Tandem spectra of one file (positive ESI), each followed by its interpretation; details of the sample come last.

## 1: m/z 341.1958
323.127 (I=6), 217.086 (I=5), 209.154 (I=5) "C13H21O2+", 197.129 (I=16), 191.143 (I=23) "C13H19O+", 187.075 (I=6) "C12H11O2+", 149.133 (I=11) "C11H17+", 137.096 (I=47) "C9H13O+", 137.060 (I=18) "C8H9O2+", 135.081 (I=12) "C9H11O+", 133.101 (I=100) "C10H13+", 133.029 (I=7) "C8H5O2+", 131.086 (I=5) "C10H11+", 121.102 (I=12) "C9H13+", 119.086 (I=7) "C9H11+", 109.102 (I=12) "C8H13+", 109.065 (I=5) "C7H9O+", 107.086 (I=17) "C8H11+", 105.070 (I=8) "C8H9+", 95.086 (I=6) "C7H11+", 93.071 (I=10) "C7H9+", 91.055 (I=11) "C7H7+", 84.081 (I=9), 81.071 (I=14) "C6H9+", 79.055 (I=6) "C6H7+", 69.071 (I=7) "C5H9+", 69.034 (I=6) "C4H5O+", 67.055 (I=6) "C5H7+"
ID: Ion C18H29O6+, likely [M+H]+ of C18H28O6; structure open. Collision energy 27.5.
Candidates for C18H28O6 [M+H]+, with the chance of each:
  CC1=CC(=O)CC(C)(C)C1C=CC(C)OC1OCC(O)C(O)C1O (in silico) 0.13
  none of these 0.87

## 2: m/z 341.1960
323.185 (I=61) "C18H27O5+", 305.175 (I=50) "C18H25O4+", 161.133 (I=24) "C12H17+", 151.075 (I=35) "C9H11O2+", 137.060 (I=35) "C8H9O2+", 133.101 (I=24) "C10H13+", 131.086 (I=27) "C10H11+", 127.039 (I=24) "C6H7O3+", 121.101 (I=21) "C9H13+", 119.086 (I=42) "C9H11+", 109.102 (I=23) "C8H13+", 109.065 (I=26) "C7H9O+", 107.086 (I=29) "C8H11+", 105.070 (I=54) "C8H9+", 97.065 (I=29) "C6H9O+", 97.029 (I=30) "C5H5O2+", 95.086 (I=86) "C7H11+", 95.050 (I=22) "C6H7O+", 93.070 (I=58) "C7H9+", 91.055 (I=54) "C7H7+", 83.050 (I=43) "C5H7O+", 81.071 (I=100) "C6H9+", 81.034 (I=73) "C5H5O+", 79.055 (I=61) "C6H7+", 69.071 (I=25) "C5H9+", 69.034 (I=66) "C4H5O+", 67.055 (I=66) "C5H7+", 55.055 (I=31) "C4H7+"
ID: The ion is C18H29O6+. Collision energy 27.5.

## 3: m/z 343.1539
343.154 (I=50) "C20H23O5+ (precursor)", 325.143 (I=12) "C20H21O4+", 311.128 (I=77) "C19H19O4+", 299.128 (I=19) "C18H19O4+", 297.112 (I=21) "C18H17O4+", 293.117 (I=24) "C19H17O3+", 278.094 (I=12) "C18H14O3+•", 267.103 (I=11) "C17H15O3+", 265.121 (I=10), 265.086 (I=39) "C17H13O3+", 261.091 (I=13) "C18H13O2+", 250.063 (I=12), 237.091 (I=14) "C16H13O2+", 235.075 (I=13), 233.096 (I=18) "C17H13O+", 222.067 (I=11) "C15H10O2+•", 207.081 (I=10) "C15H11O+", 205.101 (I=10) "C16H13+", 194.073 (I=12) "C14H10O+•", 175.076 (I=43) "C11H11O2+", 163.075 (I=39) "C10H11O2+", 161.060 (I=100) "C10H9O2+", 146.036 (I=12) "C9H6O2+•", 137.060 (I=29) "C8H9O2+", 133.065 (I=9) "C9H9O+", 131.049 (I=21) "C9H7O+", 105.070 (I=17) "C8H9+", 103.055 (I=14) "C8H7+"
ID: The ion is C20H23O5+. Collision energy 27.5.

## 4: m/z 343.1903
343.190 (I=30) "C21H27O4+ (precursor)", 325.180 (I=12) "C21H25O3+", 203.143 (I=30) "C14H19O+", 195.065 (I=10) "C10H11O4+", 185.133 (I=21) "C14H17+", 179.070 (I=33) "C10H11O3+", 175.148 (I=7) "C13H19+", 167.034 (I=100) "C8H7O4+", 161.133 (I=61) "C12H17+", 159.117 (I=37) "C12H15+", 153.055 (I=34) "C8H9O3+", 151.076 (I=7) "C9H11O2+", 143.086 (I=7) "C11H11+", 141.055 (I=9) "C7H9O3+", 133.101 (I=21) "C10H13+", 131.086 (I=10) "C10H11+", 123.044 (I=13) "C7H7O2+", 121.102 (I=8) "C9H13+", 119.086 (I=39) "C9H11+", 117.070 (I=14) "C9H9+", 107.086 (I=10) "C8H11+", 105.070 (I=37) "C8H9+", 95.086 (I=8) "C7H11+", 93.070 (I=21) "C7H9+", 91.055 (I=31) "C7H7+", 81.071 (I=18) "C6H9+", 79.055 (I=17) "C6H7+", 67.055 (I=13) "C5H7+"
ID: The ion is C21H27O4+. Collision energy 27.5.

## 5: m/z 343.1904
343.190 (I=59) "C21H27O4+ (precursor)", 203.143 (I=50) "C14H19O+", 195.066 (I=9) "C10H11O4+", 185.133 (I=19) "C14H17+", 179.070 (I=84) "C10H11O3+", 167.071 (I=14) "C9H11O3+", 167.034 (I=100) "C8H7O4+", 161.133 (I=41) "C12H17+", 159.117 (I=49) "C12H15+", 153.055 (I=49) "C8H9O3+", 151.075 (I=22) "C9H11O2+", 143.085 (I=15) "C11H11+", 141.054 (I=12) "C7H9O3+", 139.039 (I=10) "C7H7O3+", 137.060 (I=11) "C8H9O2+", 133.101 (I=26) "C10H13+", 131.085 (I=10) "C10H11+", 129.070 (I=10) "C10H9+", 123.044 (I=32) "C7H7O2+", 119.086 (I=28) "C9H11+", 117.070 (I=27) "C9H9+", 107.086 (I=10) "C8H11+", 105.070 (I=45) "C8H9+", 93.071 (I=19) "C7H9+", 91.055 (I=37) "C7H7+", 81.071 (I=17) "C6H9+", 79.055 (I=19) "C6H7+", 67.055 (I=13) "C5H7+"
ID: The ion is C21H27O4+. Collision energy 27.5.

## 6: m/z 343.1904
343.191 (I=33) "C21H27O4+ (precursor)", 325.180 (I=11) "C21H25O3+", 223.097 (I=6) "C12H15O4+", 209.081 (I=6) "C11H13O4+", 203.143 (I=31) "C14H19O+", 195.066 (I=9) "C10H11O4+", 185.133 (I=22) "C14H17+", 179.070 (I=33) "C10H11O3+", 175.149 (I=7) "C13H19+", 167.034 (I=100) "C8H7O4+", 161.133 (I=62) "C12H17+", 159.117 (I=30) "C12H15+", 153.055 (I=36) "C8H9O3+", 151.076 (I=9) "C9H11O2+", 143.086 (I=6) "C11H11+", 141.055 (I=7) "C7H9O3+", 133.101 (I=16) "C10H13+", 131.086 (I=9) "C10H11+", 123.044 (I=13) "C7H7O2+", 119.086 (I=36) "C9H11+", 117.070 (I=11) "C9H9+", 105.070 (I=39) "C8H9+", 95.086 (I=6) "C7H11+", 93.071 (I=18) "C7H9+", 91.055 (I=27) "C7H7+", 81.071 (I=14) "C6H9+", 79.055 (I=13) "C6H7+", 67.055 (I=10) "C5H7+"
ID: The ion is C21H27O4+. Collision energy 27.5.

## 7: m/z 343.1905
343.191 (I=24) "C21H27O4+ (precursor)", 325.180 (I=12) "C21H25O3+", 223.096 (I=6) "C12H15O4+", 209.082 (I=6) "C11H13O4+", 203.143 (I=32) "C14H19O+", 195.066 (I=8) "C10H11O4+", 185.133 (I=19) "C14H17+", 179.070 (I=19) "C10H11O3+", 175.148 (I=6) "C13H19+", 167.034 (I=100) "C8H7O4+", 161.133 (I=54) "C12H17+", 159.117 (I=32) "C12H15+", 153.055 (I=23) "C8H9O3+", 151.075 (I=6) "C9H11O2+", 143.086 (I=8) "C11H11+", 141.055 (I=6) "C7H9O3+", 133.101 (I=18) "C10H13+", 131.086 (I=7) "C10H11+", 119.086 (I=28) "C9H11+", 117.070 (I=15) "C9H9+", 107.086 (I=6) "C8H11+", 105.070 (I=33) "C8H9+", 95.086 (I=5) "C7H11+", 93.070 (I=15) "C7H9+", 91.055 (I=23) "C7H7+", 81.071 (I=14) "C6H9+", 79.055 (I=11) "C6H7+", 67.055 (I=8) "C5H7+"
ID: The ion is C21H27O4+. Collision energy 27.5.

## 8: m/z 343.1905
343.191 (I=20) "C21H27O4+ (precursor)", 325.180 (I=7) "C21H25O3+", 203.144 (I=17) "C14H19O+", 195.065 (I=6) "C10H11O4+", 185.133 (I=10) "C14H17+", 179.070 (I=13) "C10H11O3+", 167.070 (I=4) "C9H11O3+", 167.034 (I=100) "C8H7O4+", 161.133 (I=35) "C12H17+", 159.117 (I=18) "C12H15+", 153.055 (I=25) "C8H9O3+", 143.086 (I=5) "C11H11+", 141.054 (I=5) "C7H9O3+", 137.060 (I=4) "C8H9O2+", 133.101 (I=13) "C10H13+", 131.086 (I=6) "C10H11+", 123.044 (I=6) "C7H7O2+", 119.086 (I=30) "C9H11+", 117.070 (I=11) "C9H9+", 107.086 (I=10) "C8H11+", 105.070 (I=25) "C8H9+", 95.086 (I=5) "C7H11+", 95.050 (I=4) "C6H7O+", 93.070 (I=13) "C7H9+", 91.055 (I=27) "C7H7+", 81.071 (I=9) "C6H9+", 79.055 (I=15) "C6H7+", 67.055 (I=8) "C5H7+"
ID: The ion is C21H27O4+. Collision energy 27.5.

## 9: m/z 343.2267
343.227 (I=100) "C22H31O3+ (precursor)", 203.143 (I=23) "C14H19O+", 185.133 (I=16) "C14H17+", 179.070 (I=27) "C10H11O3+", 167.034 (I=74), 161.133 (I=53) "C12H17+", 159.117 (I=29) "C12H15+", 153.055 (I=27) "C8H9O3+", 149.132 (I=17) "C11H17+", 139.039 (I=16) "C7H7O3+", 135.117 (I=34) "C10H15+", 133.101 (I=23) "C10H13+", 131.086 (I=13) "C10H11+", 121.102 (I=37) "C9H13+", 119.086 (I=39) "C9H11+", 117.070 (I=12) "C9H9+", 111.008 (I=22) "C5H3O3+", 107.086 (I=42) "C8H11+", 105.070 (I=44) "C8H9+", 95.086 (I=34) "C7H11+", 93.070 (I=74) "C7H9+", 91.055 (I=45) "C7H7+", 81.071 (I=46) "C6H9+", 79.055 (I=49) "C6H7+", 69.071 (I=14) "C5H9+", 68.998 (I=15) "C3HO2+", 67.055 (I=32) "C5H7+", 55.055 (I=14) "C4H7+"
ID: The ion is C22H31O3+. Collision energy 27.5.

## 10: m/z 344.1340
165.055 (I=52) "C9H9O3+", 147.044 (I=100) "C9H7O2+", 119.050 (I=18) "C8H7O+", 97.029 (I=4) "C5H5O2+", 91.055 (I=5) "C7H7+", 85.029 (I=16) "C4H5O2+"
ID: Ion C15H22NO8+, likely [M+NH4]+ of C15H18O8; structure open. Collision energy 27.5.
Candidates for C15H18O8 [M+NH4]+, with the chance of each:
  O=C(O)C=Cc1ccc(OC2OC(CO)C(O)C(O)C2O)cc1 0.30
  Coumaroyl Hexoside, O=C(C=Cc1ccc(O)cc1)OC1OC(CO)C(O)C(O)C1O 0.08
  O=C(O)C=Cc1ccccc1OC1OC(CO)C(O)C(O)C1O 0.05
  none of these 0.57

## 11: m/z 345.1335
345.133 (I=57) "C19H21O6+ (precursor)", 327.123 (I=78) "C19H19O5+", 313.107 (I=31) "C18H17O5+", 299.128 (I=22) "C18H19O4+", 299.092 (I=100) "C17H15O5+", 296.104 (I=12) "C18H16O4+•", 295.097 (I=11) "C18H15O4+", 284.104 (I=11) "C17H16O4+•", 269.081 (I=33) "C16H13O4+", 268.073 (I=25) "C16H12O4+•", 267.101 (I=33) "C17H15O3+", 256.073 (I=21) "C15H12O4+•", 253.086 (I=14) "C16H13O3+", 243.066 (I=14) "C14H11O4+", 241.086 (I=18) "C15H13O3+", 240.078 (I=12) "C15H12O3+•", 239.107 (I=18) "C16H15O2+", 239.070 (I=26) "C15H11O3+", 238.099 (I=10) "C16H14O2+•", 213.055 (I=9) "C13H9O3+", 211.076 (I=13) "C14H11O2+", 207.081 (I=9) "C15H11O+", 198.068 (I=22) "C13H10O2+•", 188.083 (I=10), 181.065 (I=10) "C13H9O+", 179.086 (I=9) "C14H11+", 139.039 (I=17) "C7H7O3+", 111.044 (I=28) "C6H7O2+"
ID: Ion C19H21O6+, likely [M+H]+ of C19H20O6; structure open. Likely class: 2-arylbenzofuran flavonoids. Collision energy 27.5.

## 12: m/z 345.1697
237.149 (I=11) "C14H21O3+", 223.133 (I=12) "C13H19O3+", 209.117 (I=9) "C12H17O3+", 195.029 (I=15) "C9H7O5+", 167.034 (I=33) "C8H7O4+", 153.054 (I=14) "C8H9O3+", 153.018 (I=100) "C7H5O4+", 139.039 (I=16) "C7H7O3+", 135.117 (I=11) "C10H15+", 131.086 (I=8) "C10H11+", 127.039 (I=11) "C6H7O3+", 123.117 (I=17) "C9H15+", 121.101 (I=17) "C9H13+", 119.086 (I=8) "C9H11+", 111.008 (I=15) "C5H3O3+", 109.102 (I=34) "C8H13+", 107.086 (I=20) "C8H11+", 105.070 (I=12) "C8H9+", 97.065 (I=9) "C6H9O+", 95.086 (I=68) "C7H11+", 93.070 (I=32) "C7H9+", 91.055 (I=16) "C7H7+", 81.071 (I=86) "C6H9+", 79.055 (I=31) "C6H7+", 69.071 (I=14) "C5H9+", 68.998 (I=9) "C3HO2+", 67.055 (I=73) "C5H7+", 55.055 (I=14) "C4H7+"
ID: The ion is C20H25O5+. Collision energy 27.5.

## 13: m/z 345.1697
327.159 (I=5) "C20H23O4+", 195.029 (I=16) "C9H7O5+", 153.018 (I=100) "C7H5O4+", 135.117 (I=7) "C10H15+", 127.039 (I=6) "C6H7O3+", 121.101 (I=5) "C9H13+", 107.086 (I=7) "C8H11+", 105.070 (I=4) "C8H9+", 95.086 (I=9) "C7H11+", 93.071 (I=16) "C7H9+", 91.055 (I=8) "C7H7+", 81.071 (I=17) "C6H9+", 79.055 (I=14) "C6H7+", 67.055 (I=9) "C5H7+"
ID: The ion is C20H25O5+. Collision energy 27.5.

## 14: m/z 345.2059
345.206 (I=8) "C21H29O4+ (precursor)", 207.102 (I=5) "C12H15O3+", 205.159 (I=4) "C14H21O+", 195.065 (I=7) "C10H11O4+", 187.148 (I=6) "C14H19+", 179.070 (I=8) "C10H11O3+", 167.071 (I=5) "C9H11O3+", 167.034 (I=100) "C8H7O4+", 163.148 (I=11) "C12H19+", 161.133 (I=9) "C12H17+", 153.055 (I=27) "C8H9O3+", 141.055 (I=5) "C7H9O3+", 121.101 (I=14) "C9H13+", 109.102 (I=7) "C8H13+", 107.086 (I=11) "C8H11+", 105.070 (I=5) "C8H9+", 95.086 (I=17) "C7H11+", 93.070 (I=18) "C7H9+", 91.055 (I=9) "C7H7+", 81.071 (I=18) "C6H9+", 79.055 (I=14) "C6H7+", 67.055 (I=22) "C5H7+", 55.055 (I=4) "C4H7+"
ID: Ion C21H29O4+, likely [M+H]+ of C21H28O4; structure open. Collision energy 27.5.

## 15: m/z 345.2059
345.206 (I=21) "C21H29O4+ (precursor)", 327.195 (I=8), 205.159 (I=7) "C14H21O+", 195.065 (I=5) "C10H11O4+", 187.148 (I=9) "C14H19+", 179.070 (I=5) "C10H11O3+", 167.034 (I=100) "C8H7O4+", 163.148 (I=16) "C12H19+", 161.132 (I=9) "C12H17+", 153.055 (I=27) "C8H9O3+", 141.054 (I=8) "C7H9O3+", 131.086 (I=5) "C10H11+", 121.101 (I=16) "C9H13+", 119.086 (I=5) "C9H11+", 109.102 (I=8) "C8H13+", 107.086 (I=15) "C8H11+", 105.070 (I=6) "C8H9+", 95.086 (I=16) "C7H11+", 93.070 (I=20) "C7H9+", 91.055 (I=9) "C7H7+", 81.071 (I=21) "C6H9+", 79.055 (I=20) "C6H7+", 67.055 (I=27) "C5H7+", 55.055 (I=6) "C4H7+"
ID: Ion C21H29O4+, likely [M+H]+ of C21H28O4; structure open. Collision energy 27.5.

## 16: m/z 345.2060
345.206 (I=15) "C21H29O4+ (precursor)", 327.196 (I=5) "C21H27O3+", 207.102 (I=6) "C12H15O3+", 205.159 (I=6) "C14H21O+", 195.066 (I=7) "C10H11O4+", 187.148 (I=7) "C14H19+", 179.071 (I=8) "C10H11O3+", 167.034 (I=100) "C8H7O4+", 163.148 (I=16) "C12H19+", 161.133 (I=10) "C12H17+", 153.055 (I=30) "C8H9O3+", 141.055 (I=7) "C7H9O3+", 123.044 (I=4) "C7H7O2+", 121.101 (I=17) "C9H13+", 119.086 (I=5) "C9H11+", 109.102 (I=7) "C8H13+", 107.086 (I=13) "C8H11+", 105.070 (I=6) "C8H9+", 95.086 (I=12) "C7H11+", 95.050 (I=4) "C6H7O+", 93.070 (I=18) "C7H9+", 91.055 (I=9) "C7H7+", 81.071 (I=19) "C6H9+", 79.055 (I=19) "C6H7+", 67.055 (I=27) "C5H7+", 55.055 (I=5) "C4H7+"
ID: Ion C21H29O4+, likely [M+H]+ of C21H28O4; structure open. Collision energy 27.5.

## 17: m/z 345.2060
345.206 (I=17) "C21H29O4+ (precursor)", 327.194 (I=5), 207.102 (I=7) "C12H15O3+", 205.159 (I=4) "C14H21O+", 195.065 (I=6) "C10H11O4+", 187.148 (I=8) "C14H19+", 179.071 (I=7) "C10H11O3+", 167.034 (I=100) "C8H7O4+", 163.148 (I=12) "C12H19+", 161.133 (I=10) "C12H17+", 153.055 (I=27) "C8H9O3+", 141.055 (I=8) "C7H9O3+", 123.044 (I=4) "C7H7O2+", 121.102 (I=16) "C9H13+", 119.086 (I=5) "C9H11+", 109.102 (I=10) "C8H13+", 107.086 (I=12) "C8H11+", 105.070 (I=5) "C8H9+", 95.086 (I=15) "C7H11+", 93.070 (I=16) "C7H9+", 91.055 (I=9) "C7H7+", 81.071 (I=21) "C6H9+", 79.055 (I=15) "C6H7+", 67.055 (I=23) "C5H7+"
ID: Ion C21H29O4+, likely [M+H]+ of C21H28O4; structure open. Collision energy 27.5.

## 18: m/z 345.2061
345.206 (I=12) "C21H29O4+ (precursor)", 327.195 (I=6) "C21H27O3+", 207.102 (I=4) "C12H15O3+", 205.159 (I=4) "C14H21O+", 195.065 (I=7) "C10H11O4+", 187.149 (I=6) "C14H19+", 179.071 (I=4) "C10H11O3+", 167.034 (I=100) "C8H7O4+", 163.148 (I=12) "C12H19+", 161.133 (I=9) "C12H17+", 153.055 (I=18) "C8H9O3+", 153.018 (I=4) "C7H5O4+", 133.101 (I=5) "C10H13+", 121.101 (I=16) "C9H13+", 119.086 (I=6) "C9H11+", 109.102 (I=10) "C8H13+", 107.086 (I=14) "C8H11+", 105.070 (I=6) "C8H9+", 95.086 (I=19) "C7H11+", 93.070 (I=18) "C7H9+", 91.055 (I=10) "C7H7+", 81.071 (I=22) "C6H9+", 79.055 (I=15) "C6H7+", 69.071 (I=5) "C5H9+", 67.055 (I=23) "C5H7+", 55.055 (I=5) "C4H7+"
ID: Ion C21H29O4+, likely [M+H]+ of C21H28O4; structure open. Collision energy 27.5.

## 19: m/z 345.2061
345.206 (I=13) "C21H29O4+ (precursor)", 327.196 (I=5) "C21H27O3+", 205.159 (I=4) "C14H21O+", 195.065 (I=8) "C10H11O4+", 187.148 (I=6) "C14H19+", 179.071 (I=4) "C10H11O3+", 167.034 (I=100) "C8H7O4+", 163.148 (I=14) "C12H19+", 161.132 (I=8) "C12H17+", 153.055 (I=19) "C8H9O3+", 121.101 (I=14) "C9H13+", 119.086 (I=5) "C9H11+", 109.102 (I=7) "C8H13+", 107.086 (I=13) "C8H11+", 105.070 (I=4) "C8H9+", 95.086 (I=15) "C7H11+", 93.070 (I=17) "C7H9+", 91.055 (I=6) "C7H7+", 81.071 (I=18) "C6H9+", 79.055 (I=14) "C6H7+", 67.055 (I=22) "C5H7+", 55.055 (I=5) "C4H7+"
ID: Ion C21H29O4+, likely [M+H]+ of C21H28O4; structure open. Collision energy 27.5.

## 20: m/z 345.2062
345.207 (I=12) "C21H29O4+ (precursor)", 195.066 (I=9) "C10H11O4+", 187.149 (I=6) "C14H19+", 179.071 (I=5) "C10H11O3+", 167.070 (I=5) "C9H11O3+", 167.034 (I=100) "C8H7O4+", 163.148 (I=11) "C12H19+", 161.133 (I=12) "C12H17+", 153.055 (I=26) "C8H9O3+", 141.055 (I=5) "C7H9O3+", 135.117 (I=5) "C10H15+", 131.086 (I=5) "C10H11+", 121.101 (I=12) "C9H13+", 119.086 (I=6) "C9H11+", 109.101 (I=9) "C8H13+", 107.086 (I=14) "C8H11+", 105.070 (I=7) "C8H9+", 95.086 (I=19) "C7H11+", 93.070 (I=20) "C7H9+", 91.055 (I=9) "C7H7+", 81.071 (I=25) "C6H9+", 79.055 (I=16) "C6H7+", 69.071 (I=4) "C5H9+", 67.055 (I=22) "C5H7+", 55.055 (I=6) "C4H7+"
ID: Ion C21H29O4+, likely [M+H]+ of C21H28O4; structure open. Collision energy 27.5.

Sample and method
Study organism: Syzygium hancei
Instrument: Q Exactive
Dataset: Reference metabolome of Syzygium hancei, several tissues, redundant spectra removed
